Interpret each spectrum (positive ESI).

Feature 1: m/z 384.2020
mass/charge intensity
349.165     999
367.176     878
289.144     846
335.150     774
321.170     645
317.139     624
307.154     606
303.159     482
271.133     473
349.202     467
Ion C19H30NO7+, likely [M+NH4]+ of C19H26O7; structure open. Retention 7.5 min.
Peak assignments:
- 271.133 = C17H19O3+
- 289.144 = C17H21O4+ loss of C2H9NO3
- 303.159 = C18H23O4+ loss of CH7NO3
- 307.154 = C17H23O5+ loss of C2H7NO2
- 317.139 = C18H21O5+ loss of CH9NO2
- 321.170 = C18H25O5+ loss of CH5NO2
- 335.150 = C18H23O6+ loss of CH7NO
- 349.165 = C19H25O6+ loss of H2O + NH3
- 367.176 = C19H27O7+ loss of NH3

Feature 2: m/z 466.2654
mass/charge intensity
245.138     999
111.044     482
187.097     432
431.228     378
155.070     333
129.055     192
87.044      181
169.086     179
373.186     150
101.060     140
Ion C21H40NO10+, likely [M+NH4]+ of C21H36O10; structure open. Retention 7.3 min.
Peak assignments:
- 87.044 = C4H7O2+
- 101.060 = C5H9O2+
- 111.044 = C6H7O2+
- 129.055 = C6H9O3+
- 155.070 = C8H11O3+
- 169.086 = C9H13O3+
- 187.097 = C9H15O4+
- 245.138 = C12H21O5+
- 373.186 = C18H29O8+ loss of C3H11NO2
- 431.228 = C21H35O9+ loss of H2O + NH3

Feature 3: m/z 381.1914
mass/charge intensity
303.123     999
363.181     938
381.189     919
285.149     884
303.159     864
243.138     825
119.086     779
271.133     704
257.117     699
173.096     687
Ion formula probably C20H29O7+. Retention 7.2 min.
Peak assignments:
- 119.086 = C9H11+
- 173.096 = C12H13O+
- 243.138 = C16H19O2+
- 271.133 = C17H19O3+
- 285.149 = C18H21O3+ loss of C2H8O4
- 303.123 = C17H19O5+ loss of C3H10O2
- 303.159 = C18H23O4+ loss of C2H6O3
- 363.181 = C20H27O6+ loss of H2O
- 381.189 = precursor

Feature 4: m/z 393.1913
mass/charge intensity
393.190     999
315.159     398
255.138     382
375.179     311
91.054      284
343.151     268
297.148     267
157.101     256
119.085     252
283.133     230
Ion C21H29O7+, likely [M+H]+ of C21H28O7; structure open. Retention 7.7 min.
Peak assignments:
- 91.054 = C7H7+
- 119.085 = C9H11+
- 157.101 = C12H13+
- 255.138 = C17H19O2+
- 283.133 = C18H19O3+
- 297.148 = C19H21O3+ loss of C2H8O4
- 315.159 = C19H23O4+ loss of C2H6O3
- 375.179 = C21H27O6+ loss of H2O
- 393.190 = precursor

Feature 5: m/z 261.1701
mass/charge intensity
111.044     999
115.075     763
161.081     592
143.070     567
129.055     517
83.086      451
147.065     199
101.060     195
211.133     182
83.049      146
Ion C13H25O5+, likely [M+H]+ of C13H24O5; structure open. Retention 7.2 min.
Chance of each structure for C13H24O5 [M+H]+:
- 6-O-(6-hydroxyhexyl) 1-O-methyl hexanedioate, COC(=O)CCCCC(=O)OCCCCCCO: 0.10
- none of these: 0.90
Peak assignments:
- 83.049 = C5H7O+
- 83.086 = C6H11+
- 101.060 = C5H9O2+
- 111.044 = C6H7O2+
- 115.075 = C6H11O2+
- 129.055 = C6H9O3+
- 143.070 = C7H11O3+
- 147.065 = C6H11O4+
- 161.081 = C7H13O4+
- 211.133 = C12H19O3+ loss of CH6O2

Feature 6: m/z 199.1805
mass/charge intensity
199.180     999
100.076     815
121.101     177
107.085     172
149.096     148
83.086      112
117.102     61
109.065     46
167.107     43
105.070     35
Ion C11H23N2O+, likely [M+H]+ of C11H22N2O; structure open. Retention 7.5 min.
Peak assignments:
- 83.086 = C6H11+
- 100.076 = C5H10NO+ loss of C6H13N
- 105.070 = C8H9+ loss of C3H14N2O
- 107.085 = C8H11+ loss of C3H12N2O
- 109.065 = C7H9O+ loss of C4H14N2
- 117.102 = C5H13N2O+ loss of C6H10
- 121.101 = C9H13+ loss of C2H10N2O
- 199.180 = precursor

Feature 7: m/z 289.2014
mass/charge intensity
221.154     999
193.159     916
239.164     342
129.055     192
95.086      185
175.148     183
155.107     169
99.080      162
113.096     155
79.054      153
Ion C15H29O5+, likely [M+H]+ of C15H28O5; structure open. Retention 7.2 min.
Peak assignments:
- 79.054 = C6H7+
- 95.086 = C7H11+
- 99.080 = C6H11O+
- 113.096 = C7H13O+
- 129.055 = C6H9O3+
- 155.107 = C9H15O2+
- 175.148 = C13H19+
- 193.159 = C13H21O+ loss of C2H8O4
- 221.154 = C14H21O2+ loss of CH8O3
- 239.164 = C14H23O3+ loss of CH6O2

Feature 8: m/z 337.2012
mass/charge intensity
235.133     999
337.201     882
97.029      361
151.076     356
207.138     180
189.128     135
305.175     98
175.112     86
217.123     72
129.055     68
The ion is C19H29O5+. Retention 7.5 min.
Peak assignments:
- 97.029 = C5H5O2+
- 129.055 = C6H9O3+
- 151.076 = C9H11O2+
- 175.112 = C12H15O+
- 189.128 = C13H17O+
- 207.138 = C13H19O2+
- 217.123 = C14H17O2+
- 235.133 = C14H19O3+
- 305.175 = C18H25O4+ loss of CH4O
- 337.201 = precursor

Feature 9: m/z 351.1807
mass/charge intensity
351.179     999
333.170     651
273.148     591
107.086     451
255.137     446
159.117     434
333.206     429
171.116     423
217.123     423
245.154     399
Ion C19H27O6+, likely [M+H]+ of C19H26O6; structure open. Retention 7.7 min.
Peak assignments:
- 107.086 = C8H11+
- 159.117 = C12H15+
- 171.116 = C13H15+
- 217.123 = C14H17O2+
- 245.154 = C16H21O2+
- 255.137 = C17H19O2+ loss of C2H8O4
- 273.148 = C17H21O3+ loss of C2H6O3
- 333.170 = C19H25O5+ loss of H2O
- 351.179 = precursor

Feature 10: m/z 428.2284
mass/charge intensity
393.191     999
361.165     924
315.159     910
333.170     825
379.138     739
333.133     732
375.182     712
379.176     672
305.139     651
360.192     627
Ion C21H34NO8+, likely [M+NH4]+ of C21H30O8; structure open. Retention 7.4 min.
Peak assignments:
- 315.159 = C19H23O4+
- 333.133 = C18H21O6+ loss of C3H13NO2
- 333.170 = C19H25O5+ loss of C2H9NO3
- 361.165 = C20H25O6+ loss of CH9NO2
- 379.176 = C20H27O7+ loss of CH7NO
- 393.191 = C21H29O7+ loss of H2O + NH3

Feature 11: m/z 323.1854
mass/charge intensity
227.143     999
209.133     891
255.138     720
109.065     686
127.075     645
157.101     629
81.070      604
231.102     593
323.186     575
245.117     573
The ion is C18H27O5+. Retention 7.6 min.
Peak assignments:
- 81.070 = C6H9+
- 109.065 = C7H9O+
- 127.075 = C7H11O2+
- 157.101 = C12H13+
- 209.133 = C16H17+
- 227.143 = C16H19O+ loss of C2H8O4
- 245.117 = C15H17O3+ loss of C3H10O2
- 255.138 = C17H19O2+ loss of CH8O3
- 323.186 = precursor

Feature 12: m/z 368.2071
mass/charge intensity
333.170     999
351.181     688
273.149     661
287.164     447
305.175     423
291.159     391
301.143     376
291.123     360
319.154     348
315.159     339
Ion C19H30NO6+, likely [M+NH4]+ of C19H26O6; structure open. Retention 7.5 min.
Peak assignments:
- 273.149 = C17H21O3+ loss of C2H9NO3
- 287.164 = C18H23O3+ loss of CH7NO3
- 291.123 = C16H19O5+ loss of C3H11NO
- 291.159 = C17H23O4+ loss of C2H7NO2
- 301.143 = C18H21O4+ loss of CH9NO2
- 305.175 = C18H25O4+ loss of CH5NO2
- 315.159 = C19H23O4+ loss of 2 H2O + NH3
- 319.154 = C18H23O5+ loss of CH7NO
- 333.170 = C19H25O5+ loss of H2O + NH3
- 351.181 = C19H27O6+ loss of NH3

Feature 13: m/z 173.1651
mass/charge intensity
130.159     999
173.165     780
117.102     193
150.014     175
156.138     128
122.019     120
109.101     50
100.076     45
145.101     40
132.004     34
Ion C9H21N2O+, likely [M+H]+ of C9H20N2O; structure open. Class: Organic carbonic acids and derivatives. Retention 7.2 min.
Chance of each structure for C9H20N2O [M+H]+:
- 1,1-dibutylurea, CCCCN(CCCC)C(N)=O: 0.37
- none of these: 0.63
Peak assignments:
- 100.076 = C5H10NO+ loss of C4H11N
- 109.101 = C8H13+ loss of CH8N2O
- 117.102 = C5H13N2O+ loss of C4H8
- 130.159 = C8H20N+ loss of HNCO
- 156.138 = C9H18NO+ loss of NH3
- 173.165 = precursor

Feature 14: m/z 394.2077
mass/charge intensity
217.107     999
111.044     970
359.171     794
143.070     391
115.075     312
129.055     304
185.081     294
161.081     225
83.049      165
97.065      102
Ion C17H32NO9+, likely [M+NH4]+ of C17H28O9; structure open. Retention 7.3 min.
Peak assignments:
- 83.049 = C5H7O+
- 97.065 = C6H9O+
- 111.044 = C6H7O2+
- 115.075 = C6H11O2+
- 129.055 = C6H9O3+
- 143.070 = C7H11O3+
- 161.081 = C7H13O4+
- 185.081 = C9H13O4+
- 217.107 = C10H17O5+
- 359.171 = C17H27O8+ loss of H2O + NH3

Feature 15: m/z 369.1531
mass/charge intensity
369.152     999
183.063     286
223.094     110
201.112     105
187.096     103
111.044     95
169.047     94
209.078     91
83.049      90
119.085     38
Ion C16H26NaO8+, likely [M+Na]+ of C16H26O8; structure open. Retention 7.5 min.
Peak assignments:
- 83.049 = C5H7O+
- 111.044 = C6H7O2+
- 119.085 = C9H11+
- 169.047 = C6H10NaO4+
- 183.063 = C7H12NaO4+
- 187.096 = C9H15O4+
- 201.112 = C10H17O4+
- 209.078 = C9H14NaO4+
- 223.094 = C10H16NaO4+
- 369.152 = precursor

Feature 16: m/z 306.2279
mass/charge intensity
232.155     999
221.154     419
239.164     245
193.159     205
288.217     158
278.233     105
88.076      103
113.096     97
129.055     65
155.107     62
The ion is C15H32NO5+. Retention 7.2 min.
Peak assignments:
- 88.076 = C4H10NO+
- 113.096 = C7H13O+
- 129.055 = C6H9O3+
- 155.107 = C9H15O2+
- 193.159 = C13H21O+
- 221.154 = C14H21O2+ loss of CH11NO3
- 232.155 = C11H22NO4+ loss of C4H10O
- 239.164 = C14H23O3+ loss of CH9NO2
- 278.233 = C14H32NO4+ loss of CO
- 288.217 = C15H30NO4+ loss of H2O

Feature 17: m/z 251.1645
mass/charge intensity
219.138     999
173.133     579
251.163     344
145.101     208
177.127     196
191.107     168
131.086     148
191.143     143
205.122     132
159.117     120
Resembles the [M+H]+ spectrum of Methyl jasmonate (CCC=CCC1C(=O)CCC1CC(=O)OC, m/z 225.1485); the precursor differs by +C2H2. That gives C15H22O3 ([M+H]+). Likely change: C2H2 more (two carbons and a double bond). The link is tentative. Retention 7.4 min.
Peak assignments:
- 131.086 = C10H11+
- 145.101 = C11H13+
- 159.117 = C12H15+ loss of C3H8O3
- 173.133 = C13H17+ loss of C2H6O3
- 177.127 = C12H17O+ loss of C3H6O2
- 191.107 = C12H15O2+ loss of C3H8O
- 191.143 = C13H19O+ loss of C2H4O2
- 219.138 = C14H19O2+ loss of CH4O
- 251.163 = precursor

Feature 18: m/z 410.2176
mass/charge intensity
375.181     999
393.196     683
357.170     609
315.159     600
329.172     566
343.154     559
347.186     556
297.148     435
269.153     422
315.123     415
Ion C21H32NO7+, likely [M+NH4]+ of C21H28O7; structure open. Retention 7.5 min.
Peak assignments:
- 269.153 = C18H21O2+
- 297.148 = C19H21O3+
- 315.123 = C18H19O5+ loss of C3H13NO2
- 315.159 = C19H23O4+ loss of C2H9NO3
- 343.154 = C20H23O5+ loss of CH9NO2
- 347.186 = C20H27O5+ loss of CH5NO2
- 357.170 = C21H25O5+ loss of 2 H2O + NH3
- 375.181 = C21H27O6+ loss of H2O + NH3

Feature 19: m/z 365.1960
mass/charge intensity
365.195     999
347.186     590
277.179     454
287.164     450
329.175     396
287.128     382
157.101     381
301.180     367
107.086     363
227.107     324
Ion C20H29O6+, likely [M+H]+ of C20H28O6; structure open. Retention 7.6 min.
Chance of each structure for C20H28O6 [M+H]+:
- Plicatilisin F, CC(C)C1C(O)C(=O)C2C(=O)C3=C(C(=O)O)C(O)CCC3(C)CCC21C: 0.06
- COC(=O)C1(C)CCCC2(C)C(CCC3=CC(=O)OC3)OC(=O)CCC12: 0.04
- Penioxalicin, C=C1CC2OC(=O)C(C)C2C(C)(CC(=O)O)C1CCC(C)=C(C)C(=O)O: 0.04
- none of these: 0.86
Peak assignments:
- 107.086 = C8H11+
- 157.101 = C12H13+
- 277.179 = C17H25O3+ loss of C3H4O3
- 287.128 = C17H19O4+ loss of C3H10O2
- 287.164 = C18H23O3+ loss of C2H6O3
- 301.180 = C19H25O3+ loss of CH2O2 + H2O
- 329.175 = C20H25O4+ loss of 2 H2O
- 347.186 = C20H27O5+ loss of H2O
- 365.195 = precursor

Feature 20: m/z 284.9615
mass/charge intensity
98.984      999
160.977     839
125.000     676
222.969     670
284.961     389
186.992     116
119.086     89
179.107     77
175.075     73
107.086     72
Tris(2-chloroethyl) phosphate, O=P(OCCCl)(OCCCl)OCCCl; C6H12Cl3O4P, [M+H]+. No standard was run. Class: Organic phosphoric acids and derivatives. Retention 7.4 min.
Chance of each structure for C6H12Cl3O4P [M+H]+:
- Tris(2-chloroethyl) phosphate, O=P(OCCCl)(OCCCl)OCCCl: 0.95
- none of these: 0.05

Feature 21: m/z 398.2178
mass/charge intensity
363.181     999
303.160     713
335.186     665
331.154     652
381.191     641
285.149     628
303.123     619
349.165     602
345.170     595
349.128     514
Ion C20H32NO7+, likely [M+NH4]+ of C20H28O7; structure open. Retention 7.5 min.
Peak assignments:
- 285.149 = C18H21O3+
- 303.123 = C17H19O5+ loss of C3H13NO2
- 303.160 = C18H23O4+ loss of C2H9NO3
- 331.154 = C19H23O5+ loss of CH9NO2
- 335.186 = C19H27O5+ loss of CH5NO2
- 345.170 = C20H25O5+ loss of 2 H2O + NH3
- 349.165 = C19H25O6+ loss of CH7NO
- 363.181 = C20H27O6+ loss of H2O + NH3
- 381.191 = C20H29O7+ loss of NH3

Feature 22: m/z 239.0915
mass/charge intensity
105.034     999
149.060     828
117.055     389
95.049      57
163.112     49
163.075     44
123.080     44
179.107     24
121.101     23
Ion C12H15O5+, likely [M+H]+ of C12H14O5; structure open. Class: Benzene and substituted derivatives. Retention 7.6 min.
Peak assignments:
- 95.049 = C6H7O+
- 105.034 = C7H5O+
- 117.055 = C5H9O3+
- 123.080 = C8H11O+
- 149.060 = C9H9O2+ loss of C3H6O3
- 163.075 = C10H11O2+ loss of C2H4O3

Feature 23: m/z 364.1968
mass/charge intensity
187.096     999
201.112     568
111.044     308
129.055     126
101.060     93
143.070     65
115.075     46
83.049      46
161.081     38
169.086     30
Ion C16H30NO8+, likely [M+NH4]+ of C16H26O8; structure open. Class: Carboxylic acids and derivatives. Retention 7.5 min.
Peak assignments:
- 83.049 = C5H7O+
- 101.060 = C5H9O2+
- 111.044 = C6H7O2+
- 115.075 = C6H11O2+
- 129.055 = C6H9O3+
- 143.070 = C7H11O3+
- 187.096 = C9H15O4+
- 201.112 = C10H17O4+

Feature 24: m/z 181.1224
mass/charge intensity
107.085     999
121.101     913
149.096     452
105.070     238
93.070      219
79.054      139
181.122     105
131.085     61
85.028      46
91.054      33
The ion is C11H17O2+. Retention 7.6 min.
Peak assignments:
- 79.054 = C6H7+
- 85.028 = C4H5O2+ loss of C7H12
- 93.070 = C7H9+ loss of C4H8O2
- 105.070 = C8H9+ loss of C3H8O2
- 107.085 = C8H11+ loss of C3H6O2
- 121.101 = C9H13+ loss of C2H4O2
- 131.085 = C10H11+ loss of CH6O2
- 149.096 = C10H13O+ loss of CH4O
- 181.122 = precursor

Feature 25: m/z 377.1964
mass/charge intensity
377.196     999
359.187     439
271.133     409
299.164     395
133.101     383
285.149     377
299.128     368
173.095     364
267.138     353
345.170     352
The ion is C21H29O6+. Retention 7.7 min.
Peak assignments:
- 133.101 = C10H13+
- 173.095 = C12H13O+
- 267.138 = C18H19O2+
- 271.133 = C17H19O3+
- 285.149 = C18H21O3+ loss of C3H8O3
- 299.128 = C18H19O4+ loss of C3H10O2
- 299.164 = C19H23O3+ loss of C2H6O3
- 345.170 = C20H25O5+ loss of CH4O
- 359.187 = C21H27O5+ loss of H2O
- 377.196 = precursor

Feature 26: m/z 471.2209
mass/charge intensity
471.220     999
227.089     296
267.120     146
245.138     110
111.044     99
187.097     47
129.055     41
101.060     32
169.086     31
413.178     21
Ion C21H36NaO10+, likely [M+Na]+ of C21H36O10; structure open. Retention 7.3 min.
Peak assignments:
- 101.060 = C5H9O2+
- 111.044 = C6H7O2+
- 129.055 = C6H9O3+
- 169.086 = C9H13O3+
- 187.097 = C9H15O4+
- 227.089 = C9H16NaO5+
- 245.138 = C12H21O5+
- 267.120 = C12H20NaO5+
- 413.178 = C18H30NaO9+ loss of C3H6O
- 471.220 = precursor

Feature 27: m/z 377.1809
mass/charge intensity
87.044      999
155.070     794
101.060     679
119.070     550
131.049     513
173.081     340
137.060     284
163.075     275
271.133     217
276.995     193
Ion C17H29O9+, likely [M+H]+ of C17H28O9; structure open. Retention 7.5 min.
Peak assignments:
- 87.044 = C4H7O2+
- 101.060 = C5H9O2+
- 119.070 = C5H11O3+
- 131.049 = C9H7O+
- 137.060 = C8H9O2+
- 155.070 = C8H11O3+
- 163.075 = C10H11O2+
- 173.081 = C8H13O4+

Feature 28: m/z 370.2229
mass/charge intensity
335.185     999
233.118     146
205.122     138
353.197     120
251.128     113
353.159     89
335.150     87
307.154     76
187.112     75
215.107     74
Ion C19H32NO6+, likely [M+NH4]+ of C19H28O6; structure open. Retention 7.4 min.
Peak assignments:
- 187.112 = C13H15O+
- 205.122 = C13H17O2+
- 251.128 = C14H19O4+
- 307.154 = C17H23O5+ loss of C2H9NO
- 335.185 = C19H27O5+ loss of H2O + NH3
- 353.197 = C19H29O6+ loss of NH3

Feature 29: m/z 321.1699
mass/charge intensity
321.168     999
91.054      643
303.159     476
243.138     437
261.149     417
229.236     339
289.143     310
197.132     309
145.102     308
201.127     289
The ion is C18H25O5+. Retention 7.7 min.
Peak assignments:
- 91.054 = C7H7+
- 145.102 = C11H13+
- 197.132 = C15H17+
- 201.127 = C14H17O+
- 243.138 = C16H19O2+ loss of C2H6O3
- 261.149 = C16H21O3+ loss of C2H4O2
- 289.143 = C17H21O4+ loss of CH4O
- 303.159 = C18H23O4+ loss of H2O
- 321.168 = precursor

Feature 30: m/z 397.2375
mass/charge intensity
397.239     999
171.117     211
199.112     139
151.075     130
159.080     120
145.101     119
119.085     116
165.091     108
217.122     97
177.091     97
The ion is C25H33O4+. Retention 7.6 min.
Peak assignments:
- 119.085 = C9H11+
- 145.101 = C11H13+
- 151.075 = C9H11O2+
- 159.080 = C11H11O+
- 165.091 = C10H13O2+
- 171.117 = C13H15+
- 177.091 = C11H13O2+
- 199.112 = C14H15O+
- 217.122 = C14H17O2+
- 397.239 = precursor

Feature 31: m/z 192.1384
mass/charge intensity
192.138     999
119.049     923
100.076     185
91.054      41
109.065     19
DEET, CCN(CC)C(=O)c1cccc(C)c1; C12H17NO, [M+H]+. No standard was run. Class: Benzene and substituted derivatives. Retention 7.4 min.
Chance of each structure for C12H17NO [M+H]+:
- DEET, CCN(CC)C(=O)c1cccc(C)c1: 0.94
- none of these: 0.06
Peak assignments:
- 91.054 = C7H7+ from *c1cccc(C)c1
- 100.076 = C5H10NO+ from *C(=O)N(CC)CC
- 119.049 = C8H7O+ from *C(=O)c1cccc(C)c1
- 192.138 = precursor

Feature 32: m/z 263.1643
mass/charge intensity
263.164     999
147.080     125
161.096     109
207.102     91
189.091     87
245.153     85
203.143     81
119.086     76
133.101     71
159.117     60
The ion is C16H23O3+. Retention 7.6 min.
Peak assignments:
- 119.086 = C9H11+
- 133.101 = C10H13+
- 147.080 = C10H11O+
- 159.117 = C12H15+
- 161.096 = C11H13O+
- 189.091 = C12H13O2+ loss of C4H10O
- 203.143 = C14H19O+ loss of C2H4O2
- 207.102 = C12H15O3+ loss of C4H8
- 245.153 = C16H21O2+ loss of H2O
- 263.164 = precursor

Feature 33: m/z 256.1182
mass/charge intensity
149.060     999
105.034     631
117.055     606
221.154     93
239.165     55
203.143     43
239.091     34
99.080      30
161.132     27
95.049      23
Ion C12H18NO5+, likely [M+NH4]+ of C12H14O5; structure open. Retention 7.7 min.
Peak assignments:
- 105.034 = C7H5O+
- 117.055 = C5H9O3+
- 149.060 = C9H9O2+

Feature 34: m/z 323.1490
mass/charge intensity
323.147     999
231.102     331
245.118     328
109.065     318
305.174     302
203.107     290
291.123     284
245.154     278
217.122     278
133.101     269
The ion is C17H23O6+. Retention 7.6 min.
Peak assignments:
- 109.065 = C7H9O+
- 133.101 = C10H13+
- 203.107 = C13H15O2+
- 217.122 = C14H17O2+
- 231.102 = C14H15O3+ loss of C3H8O3
- 245.118 = C15H17O3+ loss of C2H6O3
- 245.154 = C16H21O2+ loss of CH2O4
- 291.123 = C16H19O5+ loss of CH4O
- 323.147 = precursor

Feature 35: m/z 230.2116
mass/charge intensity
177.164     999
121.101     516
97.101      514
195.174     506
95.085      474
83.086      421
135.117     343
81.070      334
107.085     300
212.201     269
The ion is C13H28NO2+. Retention 7.6 min.
Peak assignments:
- 81.070 = C6H9+
- 83.086 = C6H11+
- 95.085 = C7H11+
- 97.101 = C7H13+
- 107.085 = C8H11+
- 121.101 = C9H13+
- 135.117 = C10H15+ loss of C3H13NO2
- 177.164 = C13H21+ loss of 2 H2O + NH3
- 195.174 = C13H23O+ loss of H2O + NH3
- 212.201 = C13H26NO+ loss of H2O

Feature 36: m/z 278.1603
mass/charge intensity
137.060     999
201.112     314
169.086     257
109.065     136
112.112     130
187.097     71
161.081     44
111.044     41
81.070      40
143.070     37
Ion formula probably C12H24NO6+. Retention 7.2 min.
Peak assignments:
- 109.065 = C7H9O+
- 111.044 = C6H7O2+
- 112.112 = C7H14N+
- 137.060 = C8H9O2+
- 161.081 = C7H13O4+
- 169.086 = C9H13O3+
- 187.097 = C9H15O4+ loss of C3H9NO2
- 201.112 = C10H17O4+ loss of C2H7NO2

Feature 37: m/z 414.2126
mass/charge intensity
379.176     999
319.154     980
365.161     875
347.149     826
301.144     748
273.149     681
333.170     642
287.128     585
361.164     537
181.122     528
Ion C20H32NO8+, likely [M+NH4]+ of C20H28O8; structure open. Retention 7.4 min.
Peak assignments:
- 181.122 = C11H17O2+
- 273.149 = C17H21O3+
- 287.128 = C17H19O4+
- 301.144 = C18H21O4+
- 319.154 = C18H23O5+ loss of C2H9NO3
- 333.170 = C19H25O5+ loss of CH7NO3
- 347.149 = C19H23O6+ loss of CH9NO2
- 361.164 = C20H25O6+ loss of 2 H2O + NH3
- 365.161 = C19H25O7+ loss of CH7NO
- 379.176 = C20H27O7+ loss of H2O + NH3

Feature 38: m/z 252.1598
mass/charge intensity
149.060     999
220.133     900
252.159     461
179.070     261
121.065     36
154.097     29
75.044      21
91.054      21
Ion C14H22NO3+, likely [M+H]+ of C14H21NO3; structure open. Retention 7.2 min.
Chance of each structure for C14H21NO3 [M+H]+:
- CCN(CC)C(=O)c1cccc(C(OC)OC)c1 (in silico): 0.14
- N,N-diethyl-4-methoxy-3-(methoxymethyl)benzamide, CCN(CC)C(=O)c1ccc(OC)c(COC)c1: 0.04
- none of these: 0.82
Peak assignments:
- 149.060 = C9H9O2+
- 179.070 = C10H11O3+ loss of C4H11N
- 220.133 = C13H18NO2+ loss of CH4O
- 252.159 = precursor

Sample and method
Source given for the study: environmental samples
Instrument: Q Exactive
Preparation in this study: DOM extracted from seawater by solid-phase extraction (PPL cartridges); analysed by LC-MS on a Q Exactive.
Method: Q Exactive LC-MS
Setting: coral reef
Extract: solid-phase extraction (PPL)
Material: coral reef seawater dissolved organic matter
Title: DOM - Curacao Coral Reef
Tags: DOM, Coral Reef, Curacao, non-targted Metabolomics
